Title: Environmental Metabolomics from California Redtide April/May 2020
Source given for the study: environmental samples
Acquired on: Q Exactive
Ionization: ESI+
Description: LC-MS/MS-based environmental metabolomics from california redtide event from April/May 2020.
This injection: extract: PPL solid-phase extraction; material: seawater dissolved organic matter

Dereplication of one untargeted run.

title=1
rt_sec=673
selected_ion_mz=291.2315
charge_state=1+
291.231, 100 C19H31O2+ (precursor)
121.101, 47 C9H13+
135.117, 46 C10H15+
93.070, 40 C7H9+
107.086, 37 C8H11+
149.133, 33 C11H17+
81.071, 33 C6H9+
95.086, 32 C7H11+
163.148, 30 C12H19+
133.101, 26 C10H13+
79.055, 23 C6H7+
109.101, 22 C8H13+
259.206, 22 C18H27O+ (loss of CH4O)
119.086, 22 C9H11+
//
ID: Best formula C19H30O2 as [M+H]+; not identified further.

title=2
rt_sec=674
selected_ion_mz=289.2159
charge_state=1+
289.216, 100 C19H29O2+ (precursor)
215.179, 83 C16H23+ (loss of C3H6O2)
257.190, 49 C18H25O+ (loss of CH4O)
119.086, 37 C9H11+
239.180, 34 C18H23+ (loss of CH6O2)
133.101, 34 C10H13+
145.101, 31 C11H13+
105.070, 30 C8H9+
93.070, 27 C7H9+
91.055, 26 C7H7+
159.117, 26 C12H15+
173.132, 26 C13H17+
95.086, 25 C7H11+
81.070, 25 C6H9+
//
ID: The ion is C19H29O2+. Estimated probability 1.00.

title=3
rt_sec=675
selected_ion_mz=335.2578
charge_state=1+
303.232, 100 C20H31O2+ (loss of CH4O)
275.237, 24 C19H31O+ (loss of C2H4O2)
335.258, 22 C21H35O3+ (precursor)
151.112, 13 C10H15O+
135.117, 10 C10H15+
163.112, 9
147.117, 9 C11H15+
109.102, 8 C8H13+
81.071, 7 C6H9+
133.101, 7 C10H13+
121.101, 7 C9H13+
93.070, 7 C7H9+
95.086, 7 C7H11+
107.086, 6 C8H11+
//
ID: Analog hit: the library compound | C=C1CCC2C(C)(C)CCCC2(C)C1CCC(=CC(=O)OC)COC(C)=O | [M+H]+ | delta -42.0106 | -C2H2O. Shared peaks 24, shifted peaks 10. Likely C21H34O3, observed as [M+H]+. The formula is firmer than the structure.

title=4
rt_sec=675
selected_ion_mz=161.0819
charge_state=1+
161.082, 100 C8H9N4+ (precursor)
120.056, 80 C6H6N3+ (loss of C2H3N)
121.064, 66 C6H7N3+•
138.066, 20
93.045, 20 C5H5N2+ (loss of C3H4N2)
79.030, 15 C4H3N2+ (loss of C4H6N2)
134.071, 12 C7H8N3+ (loss of HCN)
105.070, 5
119.061, 4 C7H7N2+ (loss of CH2N2)
119.086, 4
91.055, 4
107.061, 4 C6H7N2+ (loss of C2H2N2)
133.101, 3
95.061, 3
//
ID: The ion is C8H9N4+. Estimated probability 1.00.

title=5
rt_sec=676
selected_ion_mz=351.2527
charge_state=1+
263.201, 100 C17H27O2+ (loss of C4H8O2)
351.254, 54 C21H35O4+ (precursor)
319.227, 52 C20H31O3+ (loss of CH4O)
165.091, 25 C10H13O2+
93.070, 22 C7H9+
81.071, 16 C6H9+
151.112, 16 C10H15O+
95.086, 14 C7H11+
135.117, 13 C10H15+
109.102, 13 C8H13+
145.102, 13 C11H13+
153.128, 13 C10H17O+
121.102, 12 C9H13+
149.096, 12 C10H13O+
//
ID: Ion C21H35O4+, likely [M+H]+ of C21H34O4; structure open. Estimated probability 0.86.

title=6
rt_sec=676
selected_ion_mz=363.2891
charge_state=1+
331.263, 100 C22H35O2+ (loss of CH4O)
303.268, 21 C21H35O+ (loss of C2H4O2)
163.112, 10 C11H15O+
147.117, 7 C11H15+
135.117, 6 C10H15+
161.132, 5 C12H17+
363.289, 5 C23H39O3+ (precursor)
133.101, 5 C10H13+
109.102, 5 C8H13+
151.112, 4 C10H15O+
107.086, 4 C8H11+
95.086, 4 C7H11+
119.086, 4 C9H11+
149.096, 4
//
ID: The ion is C23H39O3+. Estimated probability 1.00.

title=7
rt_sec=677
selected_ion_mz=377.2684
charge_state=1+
289.216, 100 C19H29O2+ (loss of C4H8O2)
345.242, 25 C22H33O3+ (loss of CH4O)
163.075, 17 C10H11O2+
261.185, 12 C17H25O2+
259.190, 11 C14H27O4+
149.096, 11 C10H13O+
377.270, 10 C23H37O4+ (precursor)
81.070, 10 C6H9+
163.148, 9 C12H19+
175.112, 9 C12H15O+
95.086, 8 C7H11+
107.086, 7 C8H11+
191.106, 6 C12H15O2+
173.133, 6 C13H17+
//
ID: The ion is C23H37O4+. Estimated probability 0.99.

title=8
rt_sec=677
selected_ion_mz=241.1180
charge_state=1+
223.108, 100 C11H15N2O3+ (loss of H2O)
163.087, 32 C9H11N2O+ (loss of C2H6O3)
151.086, 22 C8H11N2O+ (loss of C3H6O3)
208.084, 21 C10H12N2O3+•
241.120, 19 C11H17N2O4+ (precursor)
149.071, 15 C8H9N2O+ (loss of C3H8O3)
181.098, 9 C9H13N2O2+ (loss of C2H4O2)
211.108, 9 C10H15N2O3+ (loss of CH2O)
191.179, 8
107.086, 6 C8H11+
121.101, 6 C9H13+
135.117, 5 C10H15+
95.086, 5 C7H11+
81.070, 5 C6H9+
//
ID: Ion C11H17N2O4+, likely [M+H]+ of C11H16N2O4; structure open. Estimated probability 0.97.
